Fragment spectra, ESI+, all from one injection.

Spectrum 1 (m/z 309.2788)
57.0704	602	C4H9+
69.0702	545	C5H9+
81.0700	832	C6H9+
85.1013	715	C6H13+
95.0855	999	C7H11+
109.1012	775	C8H13+
113.0960	670	C7H13O+ (loss of C13H24O)
123.1168	595	C9H15+ (loss of C11H22O2)
165.1274	639	C11H17O+ (loss of C9H20O)
277.2161	814
Call: The ion is C20H37O2+. Estimated probability 1.00. RT 420 s.

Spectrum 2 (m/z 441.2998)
69.0702	999	C5H9+
81.0701	664	C6H9+
83.0857	495	C6H11+
95.0855	574	C7H11+
107.0854	370	C8H11+
109.1012	432	C8H13+
121.1011	387
133.1012	292
317.1747	781	C19H25O4+ (loss of C9H16)
441.2945	336
Call: The ion is C28H41O4+. Estimated probability 0.94. RT 421 s.

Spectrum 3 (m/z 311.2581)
67.0546	416	C5H7+
69.0702	227	C5H9+
81.0700	999	C6H9+
95.0855	949	C7H11+
99.0805	274	C6H11O+
107.0855	212	C8H11+
109.1012	562	C8H13+
121.1011	261
123.1168	259	C9H15+ (loss of C10H20O3)
279.2318	440	C18H31O2+ (loss of CH4O)
Call: The ion is C19H35O3+. Estimated probability 1.00. RT 421 s.

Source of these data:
Source given for the study: environmental samples
Mass spectrometer: Q Exactive
Sample: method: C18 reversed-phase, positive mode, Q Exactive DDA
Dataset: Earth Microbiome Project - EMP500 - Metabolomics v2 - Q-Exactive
